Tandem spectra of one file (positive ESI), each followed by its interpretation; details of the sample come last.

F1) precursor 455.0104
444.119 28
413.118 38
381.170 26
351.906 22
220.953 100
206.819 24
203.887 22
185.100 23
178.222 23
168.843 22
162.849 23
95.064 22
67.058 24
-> Unassigned. RT 4.6 min.

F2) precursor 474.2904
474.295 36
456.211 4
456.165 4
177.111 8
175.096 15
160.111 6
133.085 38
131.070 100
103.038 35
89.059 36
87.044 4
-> Likely formula C20H40O11 ([M+NH4]+, ion C20H44NO11+). Likely class: Carboxylic acids and derivatives. RT 4.7 min.
Possible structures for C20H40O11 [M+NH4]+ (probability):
  CCOC(=O)COCCOCCOCCOCCOCCOCCOCCOCCO (in silico) 19%
  COC(=O)CCOCCOCCOCCOCCOCCOCCOCCOCCO 4%
  other 77%
Peaks:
  177.111 C8H17O4+
  175.096 C8H15O4+
  160.111 C11H14N+
  133.085 C6H13O3+
  131.070 C6H11O3+
  103.038 C4H7O3+
  89.059 C4H9O2+
  87.044 C4H7O2+

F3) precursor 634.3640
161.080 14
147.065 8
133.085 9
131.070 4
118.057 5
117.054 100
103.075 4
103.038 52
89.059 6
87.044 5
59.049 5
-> Likely formula C27H52O15 ([M+NH4]+, ion C27H56NO15+). Likely class: Carboxylic acids and derivatives. RT 4.7 min.
Possible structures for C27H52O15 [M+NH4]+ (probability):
  COC(=O)COCCOCCOCCOCCOCCOCCOCCOCCOCCOCCOCCOC(C)=O 17%
  COC(=O)CCOCCOCCOCCOCCOCCOCCOCCOCCOCCOCCOCC(=O)OC 14%
  CCOC(=O)COCCOCCOCCOCCOCCOCCOCCOCCOCCOCCOCC(=O)OC (in silico) 13%
  other 56%
Peaks:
  161.080 C7H13O4+
  147.065 C6H11O4+
  133.085 C6H13O3+
  117.054 C5H9O3+
  103.038 C4H7O3+
  89.059 C4H9O2+
  87.044 C4H7O2+
  59.049 C3H7O+

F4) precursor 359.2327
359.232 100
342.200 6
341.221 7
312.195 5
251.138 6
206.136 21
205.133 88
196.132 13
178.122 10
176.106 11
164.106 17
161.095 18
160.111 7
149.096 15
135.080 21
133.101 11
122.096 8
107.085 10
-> The ion is C21H31N2O3+. RT 4.7 min.
Peaks:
  359.232 C21H31N2O3+ precursor
  341.221 C21H29N2O2+ (loss of H2O)
  312.195 C20H26NO2+ (loss of CH5NO)
  251.138 C13H19N2O3+
  205.133 C12H17N2O+
  196.132 C11H18NO2+
  178.122 C11H16NO+
  176.106 C11H14NO+
  164.106 C10H14NO+
  161.095 C11H13O+
  160.111 C11H14N+
  149.096 C10H13O+
  135.080 C9H11O+
  133.101 C10H13+
  122.096 C8H12N+
  107.085 C8H11+

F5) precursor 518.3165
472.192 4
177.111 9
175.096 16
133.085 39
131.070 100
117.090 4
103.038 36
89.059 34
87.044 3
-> Likely formula C22H44O12 ([M+NH4]+, ion C22H48NO12+). Likely class: Carboxylic acids and derivatives. RT 4.8 min.
Possible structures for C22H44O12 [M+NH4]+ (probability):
  CCOC(=O)COCCOCCOCCOCCOCCOCCOCCOCCOCCO (in silico) 16%
  COC(=O)CCOCCOCCOCCOCCOCCOCCOCCOCCOCCO 4%
  other 80%
Peaks:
  177.111 C8H17O4+
  175.096 C8H15O4+
  133.085 C6H13O3+
  131.070 C6H11O3+
  103.038 C4H7O3+
  89.059 C4H9O2+

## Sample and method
Source given for the study: environmental samples
Mass spectrometer: LTQ Orbitrap Elite
Preparation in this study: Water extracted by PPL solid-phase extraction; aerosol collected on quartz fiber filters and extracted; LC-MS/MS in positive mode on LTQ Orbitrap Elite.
Sample: setting: surf zone; extract: PPL solid-phase extraction; material: seawater or river water; latitude and longitude as deposited: 32.58 N, 117.13 W; method: LC-MS/MS positive mode, LTQ Orbitrap Elite; site: Imperial Beach
Title: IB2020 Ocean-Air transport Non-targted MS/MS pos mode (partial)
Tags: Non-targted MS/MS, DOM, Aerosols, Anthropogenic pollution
